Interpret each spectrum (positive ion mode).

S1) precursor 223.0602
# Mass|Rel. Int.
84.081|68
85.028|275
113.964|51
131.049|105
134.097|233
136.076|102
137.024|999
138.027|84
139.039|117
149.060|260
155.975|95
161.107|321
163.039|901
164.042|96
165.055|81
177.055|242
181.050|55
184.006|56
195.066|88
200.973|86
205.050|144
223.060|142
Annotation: Composition C11H11O5+; not identified further. Confidence 0.99. Retention time: 1.3 min.
Annotated peaks: 223.060: C11H11O5+ precursor; 205.050: C11H9O4+ loss of H2O; 195.066: C10H11O4+ loss of CO; 181.050: C9H9O4+ loss of C2H2O; 177.055: C10H9O3+ loss of CH2O2; 165.055: C9H9O3+ loss of C2H2O2; 163.039: C9H7O3+ loss of C2H4O2; 149.060: C9H9O2+ loss of C2H2O3; 139.039: C7H7O3+ loss of C4H4O2; 137.024: C7H5O3+ loss of C4H6O2; 131.049: C9H7O+ loss of C2H4O4; 85.028: C4H5O2+

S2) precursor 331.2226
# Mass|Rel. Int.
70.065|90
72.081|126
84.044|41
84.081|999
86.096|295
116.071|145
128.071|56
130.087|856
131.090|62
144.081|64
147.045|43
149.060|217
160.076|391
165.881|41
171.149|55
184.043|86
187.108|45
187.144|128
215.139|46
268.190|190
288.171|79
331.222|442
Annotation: C16H31N2O5+; most likely C16H30N2O5 as [M+H]+. No structure assigned. Confidence 0.71. Retention time: 1.4 min.
Annotated peaks: 331.222: C16H31N2O5+ precursor; 268.190: C15H26NO3+ loss of CH5NO2; 215.139: C10H19N2O3+; 187.144: C9H19N2O2+; 187.108: C8H15N2O3+; 171.149: C9H19N2O+; 160.076: C10H10NO+; 149.060: C9H9O2+; 147.045: C9H7O2+; 144.081: C10H10N+; 130.087: C6H12NO2+; 128.071: C6H10NO2+; 116.071: C5H10NO2+; 86.096: C5H12N+; 84.081: C5H10N+; 84.044: C4H6NO+; 72.081: C4H10N+; 70.065: C4H8N+

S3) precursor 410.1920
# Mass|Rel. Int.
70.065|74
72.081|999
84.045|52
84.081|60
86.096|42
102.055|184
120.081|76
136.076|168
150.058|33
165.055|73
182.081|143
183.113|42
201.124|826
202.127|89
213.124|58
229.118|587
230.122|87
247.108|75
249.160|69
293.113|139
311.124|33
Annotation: C19H28N3O7+; most likely C19H27N3O7 as [M+H]+. No structure assigned. Confidence 0.99. Retention time: 1.4 min.
Annotated peaks: 293.113: C14H17N2O5+; 249.160: C14H21N2O2+; 247.108: C13H15N2O3+; 229.118: C10H17N2O4+; 213.124: C10H17N2O3+; 201.124: C9H17N2O3+; 183.113: C9H15N2O2+; 182.081: C9H12NO3+; 165.055: C9H9O3+; 136.076: C8H10NO+; 120.081: C8H10N+; 102.055: C4H8NO2+; 86.096: C5H12N+; 84.081: C5H10N+; 84.045: C4H6NO+; 72.081: C4H10N+; 70.065: C4H8N+
Candidates for C19H27N3O7 [M+H]+, with the chance of each: Val-Glu-Tyr, CC(C)C(N)C(=O)NC(CCC(=O)O)C(=O)NC(Cc1ccc(O)cc1)C(=O)O, p=44%; Glu-Val-Tyr, CC(C)C(NC(=O)C(N)CCC(=O)O)C(=O)NC(Cc1ccc(O)cc1)C(=O)O, p=5%; none of these, p=51%

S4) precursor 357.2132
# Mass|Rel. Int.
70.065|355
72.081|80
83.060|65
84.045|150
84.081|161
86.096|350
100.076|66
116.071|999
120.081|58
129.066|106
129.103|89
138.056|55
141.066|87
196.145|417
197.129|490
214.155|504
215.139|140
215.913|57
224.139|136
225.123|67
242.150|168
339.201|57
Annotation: C16H29N4O5+; most likely C16H28N4O5 as [M+H]+. No structure assigned. Confidence 0.95. Retention time: 1.6 min.
Annotated peaks: 242.150: C11H20N3O3+; 225.123: C11H17N2O3+; 224.139: C11H18N3O2+; 215.139: C10H19N2O3+; 214.155: C10H20N3O2+; 197.129: C10H17N2O2+; 196.145: C10H18N3O+; 141.066: C6H9N2O2+; 129.103: C6H13N2O+; 129.066: C5H9N2O2+; 120.081: C8H10N+; 116.071: C5H10NO2+; 100.076: C5H10NO+; 86.096: C5H12N+; 84.081: C5H10N+; 84.045: C4H6NO+; 83.060: C4H7N2+; 72.081: C4H10N+; 70.065: C4H8N+
Candidates for C16H28N4O5 [M+H]+, with the chance of each: Gln-Leu-Pro, CC(C)CC(NC(=O)C(N)CCC(N)=O)C(=O)N1CCCC1C(=O)O, p=46%; Gln-Ile-Pro, CCC(C)C(NC(=O)C(N)CCC(N)=O)C(=O)N1CCCC1C(=O)O, p=12%; none of these, p=42%

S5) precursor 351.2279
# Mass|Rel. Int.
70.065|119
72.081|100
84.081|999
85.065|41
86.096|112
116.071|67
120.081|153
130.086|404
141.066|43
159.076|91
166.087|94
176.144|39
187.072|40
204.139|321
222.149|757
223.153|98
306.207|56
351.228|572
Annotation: C19H31N2O4+ fits the precursor and fragments; [M+H]+ of C19H30N2O4. Structure not assigned. Retention time: 1.8 min.
Annotated peaks: 351.228: C19H31N2O4+ precursor; 306.207: C18H28NO3+ loss of CH3NO; 222.149: C13H20NO2+; 204.139: C13H18NO+; 166.087: C9H12NO2+; 159.076: C6H11N2O3+; 141.066: C6H9N2O2+; 130.086: C6H12NO2+; 120.081: C8H10N+; 116.071: C5H10NO2+; 86.096: C5H12N+; 85.065: C5H9O+; 84.081: C5H10N+; 72.081: C4H10N+; 70.065: C4H8N+

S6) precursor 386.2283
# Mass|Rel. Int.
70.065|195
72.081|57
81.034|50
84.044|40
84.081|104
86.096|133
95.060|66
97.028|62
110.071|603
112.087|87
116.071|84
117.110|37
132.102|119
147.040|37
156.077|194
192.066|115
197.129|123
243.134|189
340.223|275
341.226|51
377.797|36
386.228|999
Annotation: C18H32N3O6+; most likely C18H31N3O6 as [M+H]+. No structure assigned. Confidence 0.77. Retention time: 1.8 min.
Annotated peaks: 386.228: C18H32N3O6+ precursor; 340.223: C17H30N3O4+ loss of CH2O2; 243.134: C11H19N2O4+; 197.129: C10H17N2O2+; 192.066: C10H10NO3+; 156.077: C6H10N3O2+; 147.040: C4H7N2O4+; 132.102: C6H14NO2+; 116.071: C5H10NO2+; 112.087: C5H10N3+; 110.071: C5H8N3+; 97.028: C5H5O2+; 95.060: C5H7N2+; 86.096: C5H12N+; 84.081: C5H10N+; 84.044: C4H6NO+; 81.034: C5H5O+; 72.081: C4H10N+; 70.065: C4H8N+

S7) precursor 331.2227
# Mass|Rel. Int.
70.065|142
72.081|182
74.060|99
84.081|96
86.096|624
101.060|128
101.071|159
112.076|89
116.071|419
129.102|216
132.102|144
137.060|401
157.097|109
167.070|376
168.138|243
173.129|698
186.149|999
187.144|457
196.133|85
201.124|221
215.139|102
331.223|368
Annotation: C16H31N2O5+; most likely C16H30N2O5 as [M+H]+. No structure assigned. Likely class: Carboxylic acids and derivatives. Confidence 0.92. Retention time: 2.0 min.
Annotated peaks: 331.223: C16H31N2O5+ precursor; 215.139: C10H19N2O3+; 201.124: C9H17N2O3+; 196.133: C11H18NO2+; 187.144: C9H19N2O2+; 186.149: C10H20NO2+; 173.129: C8H17N2O2+; 168.138: C10H18NO+; 167.070: C9H11O3+; 157.097: C7H13N2O2+; 137.060: C8H9O2+; 132.102: C6H14NO2+; 129.102: C6H13N2O+; 116.071: C5H10NO2+; 112.076: C6H10NO+; 101.071: C4H9N2O+; 101.060: C5H9O2+; 86.096: C5H12N+; 84.081: C5H10N+; 74.060: C3H8NO+; 72.081: C4H10N+; 70.065: C4H8N+

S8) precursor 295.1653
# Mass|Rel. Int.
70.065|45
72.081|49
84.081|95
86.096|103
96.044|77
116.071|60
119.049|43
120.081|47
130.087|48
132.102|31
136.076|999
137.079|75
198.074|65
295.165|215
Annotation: [M+H]+ of C15H22N2O4: H-Tyr-Ile-OH, CCC(C)C(NC(=O)C(N)Cc1ccc(O)cc1)C(=O)O, or an isomer much like it. Confidence 0.90. Retention time: 2.0 min.
Annotated peaks: 295.165: C15H23N2O4+ precursor; 136.076: C8H10NO+; 130.087: C6H12NO2+; 120.081: C8H10N+; 119.049: C8H7O+; 116.071: C5H10NO2+; 96.044: C5H6NO+; 86.096: C5H12N+; 84.081: C5H10N+; 72.081: C4H10N+; 70.065: C4H8N+
Candidates for C15H22N2O4 [M+H]+, with the chance of each: H-Tyr-Ile-OH, CCC(C)C(NC(=O)C(N)Cc1ccc(O)cc1)C(=O)O, p=16%; H-Tyr-Leu-OH, CC(C)CC(NC(=O)C(N)Cc1ccc(O)cc1)C(=O)O, p=9%; none of these, p=75%

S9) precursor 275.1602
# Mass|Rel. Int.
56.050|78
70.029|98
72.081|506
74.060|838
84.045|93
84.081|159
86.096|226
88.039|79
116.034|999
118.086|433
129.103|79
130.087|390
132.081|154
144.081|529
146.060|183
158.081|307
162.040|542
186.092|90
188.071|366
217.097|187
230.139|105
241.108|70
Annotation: C12H23N2O5+; most likely C12H22N2O5 as [M+H]+. No structure assigned. Likely class: Carboxylic acids and derivatives. Confidence 0.93. Retention time: 2.0 min.
Annotated peaks: 230.139: C11H20NO4+ loss of CH3NO; 186.092: C12H12NO+ loss of H11NO4; 162.040: C5H8NO5+; 158.081: C7H12NO3+; 146.060: C9H8NO+; 144.081: C10H10N+; 132.081: C9H10N+; 130.087: C6H12NO2+; 129.103: C6H13N2O+; 118.086: C5H12NO2+; 116.034: C4H6NO3+; 88.039: C3H6NO2+; 86.096: C5H12N+; 84.081: C5H10N+; 84.045: C4H6NO+; 74.060: C3H8NO+; 72.081: C4H10N+; 70.029: C3H4NO+; 56.050: C3H6N+
Candidates for C12H22N2O5 [M+H]+, with the chance of each: CCCC(=O)NC(CO)C(=O)NC(C(=O)O)C(C)C, p=21%; CCCC(=O)NC(C(=O)NC(CO)C(=O)O)C(C)C (in silico), p=4%; none of these, p=75%

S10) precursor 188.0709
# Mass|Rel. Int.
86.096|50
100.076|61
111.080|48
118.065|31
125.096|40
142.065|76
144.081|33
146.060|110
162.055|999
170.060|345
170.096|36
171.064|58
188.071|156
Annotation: Composition C11H10NO2+; not identified further. May be an in-source fragment. Confidence 1.00. Retention time: 2.1 min.
Annotated peaks: 188.071: C11H10NO2+ precursor; 170.060: C11H8NO+ loss of H2O; 162.055: C9H8NO2+ loss of C2H2; 146.060: C9H8NO+ loss of C2H2O; 142.065: C10H8N+ loss of CH2O2

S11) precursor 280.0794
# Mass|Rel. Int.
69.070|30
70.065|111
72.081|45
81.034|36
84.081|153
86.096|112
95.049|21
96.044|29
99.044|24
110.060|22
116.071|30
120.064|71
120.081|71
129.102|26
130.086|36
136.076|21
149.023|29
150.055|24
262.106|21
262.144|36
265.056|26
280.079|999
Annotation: C11H15NNaO6+; most likely C11H15NO6 as [M+Na]+. No structure assigned. Another ion of the same compound would help confirm this. Confidence 0.90. Retention time: 2.1 min.
Annotated peaks: 280.079: C11H15NNaO6+ precursor; 265.056: C10H12NNaO6+•; 150.055: C8H8NO2+; 149.023: C8H5O3+; 136.076: C8H10NO+; 130.086: C6H12NO2+; 120.081: C8H10N+; 116.071: C5H10NO2+; 110.060: C6H8NO+; 99.044: C5H7O2+; 96.044: C5H6NO+; 95.049: C6H7O+; 86.096: C5H12N+; 84.081: C5H10N+; 81.034: C5H5O+; 72.081: C4H10N+; 70.065: C4H8N+; 69.070: C5H9+

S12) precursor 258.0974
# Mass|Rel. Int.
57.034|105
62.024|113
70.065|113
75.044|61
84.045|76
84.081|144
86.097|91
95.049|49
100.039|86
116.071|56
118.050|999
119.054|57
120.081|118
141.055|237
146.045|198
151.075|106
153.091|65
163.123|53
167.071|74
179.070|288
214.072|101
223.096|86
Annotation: C11H16NO6+; most likely C11H15NO6 as [M+H]+. No structure assigned. Confidence 0.97. Retention time: 2.2 min.
Annotated peaks: 214.072: C9H12NO5+ loss of C2H4O; 179.070: C10H11O3+ loss of CH5NO3; 167.071: C9H11O3+ loss of C2H5NO3; 153.091: C9H13O2+; 151.075: C9H11O2+; 146.045: C5H8NO4+; 141.055: C7H9O3+; 120.081: C8H10N+; 118.050: C4H8NO3+; 116.071: C5H10NO2+; 100.039: C4H6NO2+; 95.049: C6H7O+; 86.097: C5H12N+; 84.081: C5H10N+; 84.045: C4H6NO+; 75.044: C3H7O2+; 70.065: C4H8N+; 62.024: CH4NO2+; 57.034: C3H5O+
Candidates for C11H15NO6 [M+H]+, with the chance of each: [2-hydroxy-3-(4-hydroxy-2-methoxyphenoxy)propyl] carbamate, COc1cc(O)ccc1OCC(O)COC(N)=O, p=30%; none of these, p=70%

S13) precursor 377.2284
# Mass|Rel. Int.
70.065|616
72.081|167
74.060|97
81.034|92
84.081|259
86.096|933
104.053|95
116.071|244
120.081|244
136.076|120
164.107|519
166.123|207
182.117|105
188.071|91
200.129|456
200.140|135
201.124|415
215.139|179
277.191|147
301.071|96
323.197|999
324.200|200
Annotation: C17H33N2O7+; most likely C17H32N2O7 as [M+H]+. No structure assigned. Confidence 0.86. Retention time: 2.2 min.
Annotated peaks: 323.197: C17H27N2O4+ loss of 3 H2O; 277.191: C16H25N2O2+; 215.139: C10H19N2O3+; 201.124: C9H17N2O3+; 200.129: C10H18NO3+; 188.071: C11H10NO2+; 182.117: C10H16NO2+; 166.123: C10H16NO+; 164.107: C10H14NO+; 136.076: C8H10NO+; 120.081: C8H10N+; 116.071: C5H10NO2+; 86.096: C5H12N+; 84.081: C5H10N+; 81.034: C5H5O+; 74.060: C3H8NO+; 72.081: C4H10N+; 70.065: C4H8N+

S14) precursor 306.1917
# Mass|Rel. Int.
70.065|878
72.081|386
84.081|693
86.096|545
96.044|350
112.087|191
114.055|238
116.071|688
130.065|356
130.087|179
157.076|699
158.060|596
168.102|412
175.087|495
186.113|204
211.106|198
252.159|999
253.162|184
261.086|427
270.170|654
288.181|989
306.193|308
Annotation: Ion formula probably C14H28NO6+. Confidence 0.59. Retention time: 2.2 min.
Annotated peaks: 306.193: C14H28NO6+ precursor; 288.181: C14H26NO5+ loss of H2O; 270.170: C14H24NO4+ loss of 2 H2O; 252.159: C14H22NO3+ loss of 3 H2O; 186.113: C9H16NO3+; 168.102: C9H14NO2+; 158.060: C10H8NO+; 130.087: C6H12NO2+; 130.065: C9H8N+; 116.071: C5H10NO2+; 114.055: C5H8NO2+; 96.044: C5H6NO+; 86.096: C5H12N+; 84.081: C5H10N+; 72.081: C4H10N+; 70.065: C4H8N+

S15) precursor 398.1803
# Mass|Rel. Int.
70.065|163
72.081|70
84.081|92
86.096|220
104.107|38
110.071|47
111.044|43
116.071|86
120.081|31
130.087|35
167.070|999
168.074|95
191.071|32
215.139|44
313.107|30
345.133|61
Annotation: Composition C19H28NO8+; not identified further. Confidence 0.95. Retention time: 2.2 min.
Annotated peaks: 345.133: C19H21O6+ loss of 2 H2O + NH3; 167.070: C9H11O3+; 111.044: C6H7O2+

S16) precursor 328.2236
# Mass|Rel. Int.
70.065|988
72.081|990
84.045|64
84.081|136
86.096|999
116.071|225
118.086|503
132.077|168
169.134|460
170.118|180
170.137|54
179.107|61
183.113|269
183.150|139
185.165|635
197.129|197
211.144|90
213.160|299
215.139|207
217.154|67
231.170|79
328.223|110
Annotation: C16H30N3O4+; most likely C16H29N3O4 as [M+H]+. No structure assigned. Confidence 0.98. Retention time: 2.3 min.
Annotated peaks: 328.223: C16H30N3O4+ precursor; 231.170: C11H23N2O3+ loss of C5H7NO; 217.154: C10H21N2O3+; 215.139: C10H19N2O3+; 213.160: C11H21N2O2+; 211.144: C11H19N2O2+; 197.129: C10H17N2O2+; 185.165: C10H21N2O+; 183.150: C10H19N2O+; 183.113: C9H15N2O2+; 179.107: C11H15O2+; 170.118: C9H16NO2+; 169.134: C9H17N2O+; 132.077: C4H10N3O2+; 118.086: C5H12NO2+; 116.071: C5H10NO2+; 86.096: C5H12N+; 84.081: C5H10N+; 84.045: C4H6NO+; 72.081: C4H10N+; 70.065: C4H8N+
Candidates for C16H29N3O4 [M+H]+, with the chance of each: Ile-Val-Pro, CCC(C)C(N)C(=O)NC(C(=O)N1CCCC1C(=O)O)C(C)C, p=8%; Leu-Val-Pro, CC(C)CC(N)C(=O)NC(C(=O)N1CCCC1C(=O)O)C(C)C, p=5%; none of these, p=87%

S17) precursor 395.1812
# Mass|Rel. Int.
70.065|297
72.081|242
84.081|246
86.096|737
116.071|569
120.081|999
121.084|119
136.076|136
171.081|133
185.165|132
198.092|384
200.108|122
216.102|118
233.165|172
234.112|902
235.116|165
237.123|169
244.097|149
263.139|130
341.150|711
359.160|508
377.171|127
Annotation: C19H27N2O7+; most likely C19H26N2O7 as [M+H]+. No structure assigned. Confidence 0.92. Retention time: 2.4 min.
Annotated peaks: 377.171: C19H25N2O6+ loss of H2O; 359.160: C19H23N2O5+ loss of 2 H2O; 341.150: C19H21N2O4+ loss of 3 H2O; 263.139: C14H19N2O3+; 244.097: C14H14NO3+; 237.123: C12H17N2O3+; 234.112: C13H16NO3+; 233.165: C14H21N2O+; 216.102: C13H14NO2+; 200.108: C13H14NO+; 198.092: C13H12NO+; 185.165: C10H21N2O+; 171.081: C12H11O+; 136.076: C8H10NO+; 120.081: C8H10N+; 116.071: C5H10NO2+; 86.096: C5H12N+; 84.081: C5H10N+; 72.081: C4H10N+; 70.065: C4H8N+

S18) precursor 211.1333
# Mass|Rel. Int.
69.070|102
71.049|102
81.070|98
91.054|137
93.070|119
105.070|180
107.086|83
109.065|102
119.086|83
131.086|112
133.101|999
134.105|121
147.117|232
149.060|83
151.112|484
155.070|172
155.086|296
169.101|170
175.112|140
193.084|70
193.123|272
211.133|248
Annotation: Tentative: Jasmonic acid (C12H18O3, [M+H]+), CCC=CCC1C(=O)CCC1CC(=O)O, or a close isomer. Retention time: 2.5 min.
Annotated peaks: 211.133: C12H19O3+ precursor; 193.123: C12H17O2+ loss of H2O; 175.112: C12H15O+ loss of 2 H2O; 155.070: C8H11O3+ loss of C4H8; 151.112: C10H15O+ loss of C2H4O2; 147.117: C11H15+ loss of CH2O2 + H2O; 133.101: C10H13+ loss of C2H6O3; 131.086: C10H11+ loss of C2H8O3; 119.086: C9H11+ loss of C3H8O3; 109.065: C7H9O+; 107.086: C8H11+; 105.070: C8H9+; 93.070: C7H9+; 91.054: C7H7+; 81.070: C6H9+; 71.049: C4H7O+; 69.070: C5H9+

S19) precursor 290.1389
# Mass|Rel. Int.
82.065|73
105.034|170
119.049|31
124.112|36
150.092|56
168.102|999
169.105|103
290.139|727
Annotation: [M+H]+ of Benzoylecgonine (C16H19NO4); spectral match. CN1C2CCC1C(C(=O)O)C(OC(=O)c1ccccc1)C2. Retention time: 2.5 min.
Annotated peaks: 290.139: C16H20NO4+ precursor; 168.102: C9H14NO2+ (*C1CC2CCC(C1C(=O)O)N2C); 150.092: C9H12NO+; 124.112: C8H14N+; 119.049: C8H7O+; 105.034: C7H5O+ benzoyl; 82.065: C5H8N+

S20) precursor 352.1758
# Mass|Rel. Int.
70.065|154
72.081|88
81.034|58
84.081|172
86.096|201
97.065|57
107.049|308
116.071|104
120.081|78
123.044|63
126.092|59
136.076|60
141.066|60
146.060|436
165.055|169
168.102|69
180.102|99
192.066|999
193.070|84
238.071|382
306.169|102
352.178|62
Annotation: C18H26NO6+; most likely C18H25NO6 as [M+H]+. No structure assigned. Likely class: Carboxylic acids and derivatives. Confidence 0.92. Retention time: 2.7 min.
Annotated peaks: 352.178: C18H26NO6+ precursor; 238.071: C11H12NO5+; 192.066: C10H10NO3+; 180.102: C10H14NO2+; 168.102: C9H14NO2+; 165.055: C9H9O3+; 146.060: C9H8NO+; 136.076: C8H10NO+; 126.092: C7H12NO+; 123.044: C7H7O2+; 120.081: C8H10N+; 116.071: C5H10NO2+; 107.049: C7H7O+; 97.065: C6H9O+; 86.096: C5H12N+; 84.081: C5H10N+; 81.034: C5H5O+; 72.081: C4H10N+; 70.065: C4H8N+

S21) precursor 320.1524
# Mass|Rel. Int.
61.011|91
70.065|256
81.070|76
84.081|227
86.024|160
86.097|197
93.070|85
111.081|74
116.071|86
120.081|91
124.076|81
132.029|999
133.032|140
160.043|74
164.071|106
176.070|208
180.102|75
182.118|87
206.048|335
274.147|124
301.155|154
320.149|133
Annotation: C14H26NO5S+; most likely C14H25NO5S as [M+H]+. No structure assigned. Confidence 0.89. Retention time: 2.7 min.
Annotated peaks: 320.149: C14H26NO5S+ precursor; 274.147: C13H24NO3S+ loss of CH2O2; 206.048: C7H12NO4S+; 182.118: C10H16NO2+; 180.102: C10H14NO2+; 176.070: C10H10NO2+; 164.071: C9H10NO2+; 160.043: C6H10NO2S+; 132.029: C4H6NO4+; 124.076: C7H10NO+; 120.081: C8H10N+; 116.071: C5H10NO2+; 111.081: C7H11O+; 93.070: C7H9+; 86.097: C5H12N+; 86.024: C3H4NO2+; 84.081: C5H10N+; 81.070: C6H9+; 70.065: C4H8N+; 61.011: C2H5S+
Candidates for C14H25NO5S [M+H]+, with the chance of each: CCCCCC(=O)CC(NC(CCSC)C(=O)O)C(=O)O (in silico), p=17%; none of these, p=83%

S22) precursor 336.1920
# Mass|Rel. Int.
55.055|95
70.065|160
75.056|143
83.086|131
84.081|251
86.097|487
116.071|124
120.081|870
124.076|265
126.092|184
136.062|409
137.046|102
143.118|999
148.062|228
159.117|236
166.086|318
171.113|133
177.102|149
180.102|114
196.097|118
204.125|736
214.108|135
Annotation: C17H26N3O4+; most likely C17H25N3O4 as [M+H]+. No structure assigned. Confidence 0.92. Retention time: 2.8 min.
Annotated peaks: 214.108: C10H16NO4+; 196.097: C10H14NO3+; 180.102: C10H14NO2+; 177.102: C10H13N2O+; 171.113: C8H15N2O2+; 166.086: C9H12NO2+; 159.117: C12H15+; 143.118: C7H15N2O+; 126.092: C7H12NO+; 124.076: C7H10NO+; 120.081: C8H10N+; 116.071: C5H10NO2+; 86.097: C5H12N+; 84.081: C5H10N+; 83.086: C6H11+; 75.056: C2H7N2O+; 70.065: C4H8N+; 55.055: C4H7+
Candidates for C17H25N3O4 [M+H]+, with the chance of each: Gly-Leu-Phe, CC(C)CC(NC(=O)CN)C(=O)NC(Cc1ccccc1)C(=O)O, p=8%; Gly-Phe-Leu, CC(C)CC(NC(=O)C(Cc1ccccc1)NC(=O)CN)C(=O)O, p=4%; none of these, p=88%

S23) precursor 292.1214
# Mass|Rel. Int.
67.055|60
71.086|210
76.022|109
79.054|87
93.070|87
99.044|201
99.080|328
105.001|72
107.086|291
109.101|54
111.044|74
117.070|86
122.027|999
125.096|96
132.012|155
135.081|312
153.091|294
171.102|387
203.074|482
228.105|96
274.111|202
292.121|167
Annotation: C12H22NO5S+; most likely C12H21NO5S as [M+H]+. No structure assigned. Confidence 0.99. Retention time: 2.8 min.
Annotated peaks: 292.121: C12H22NO5S+ precursor; 274.111: C12H20NO4S+ loss of H2O; 228.105: C11H18NO2S+ loss of CH2O2 + H2O; 203.074: C9H15O3S+ loss of C3H7NO2; 171.102: C9H15O3+; 153.091: C9H13O2+; 135.081: C9H11O+; 132.012: C4H6NO2S+; 125.096: C8H13O+; 122.027: C3H8NO2S+; 117.070: C9H9+; 111.044: C6H7O2+; 109.101: C8H13+; 107.086: C8H11+; 105.001: C3H5O2S+; 99.080: C6H11O+; 99.044: C5H7O2+; 93.070: C7H9+; 79.054: C6H7+; 76.022: C2H6NS+; 71.086: C5H11+; 67.055: C5H7+

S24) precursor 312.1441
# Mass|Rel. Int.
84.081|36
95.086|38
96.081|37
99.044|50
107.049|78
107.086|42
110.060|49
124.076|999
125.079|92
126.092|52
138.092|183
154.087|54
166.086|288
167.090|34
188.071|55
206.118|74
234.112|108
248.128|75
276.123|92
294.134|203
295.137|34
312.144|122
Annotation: Composition C15H22NO6+; not identified further. Confidence 0.99. Retention time: 2.9 min.
Annotated peaks: 312.144: C15H22NO6+ precursor; 294.134: C15H20NO5+ loss of H2O; 276.123: C15H18NO4+ loss of 2 H2O; 248.128: C14H18NO3+ loss of CH2O2 + H2O; 234.112: C13H16NO3+ loss of C2H6O3; 206.118: C12H16NO2+; 166.086: C9H12NO2+; 154.087: C8H12NO2+; 138.092: C8H12NO+; 126.092: C7H12NO+; 124.076: C7H10NO+; 110.060: C6H8NO+; 107.086: C8H11+; 107.049: C7H7O+; 99.044: C5H7O2+

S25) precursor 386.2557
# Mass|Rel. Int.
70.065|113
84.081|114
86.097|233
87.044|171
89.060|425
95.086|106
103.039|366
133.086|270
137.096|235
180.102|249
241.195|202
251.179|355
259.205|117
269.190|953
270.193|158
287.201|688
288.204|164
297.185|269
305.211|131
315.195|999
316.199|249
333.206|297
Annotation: Composition C20H36NO6+; not identified further. Confidence 1.00. Retention time: 3.0 min.
Annotated peaks: 333.206: C20H29O4+ loss of 2 H2O + NH3; 315.195: C20H27O3+ loss of H9NO3; 305.211: C19H29O3+ loss of CH7NO3; 297.185: C20H25O2+ loss of H11NO4; 287.201: C19H27O2+ loss of CH9NO4; 269.190: C19H25O+; 259.205: C18H27O+; 251.179: C19H23+; 241.195: C18H25+; 180.102: C10H14NO2+; 137.096: C9H13O+; 133.086: C6H13O3+; 103.039: C4H7O3+; 95.086: C7H11+; 89.060: C4H9O2+; 87.044: C4H7O2+

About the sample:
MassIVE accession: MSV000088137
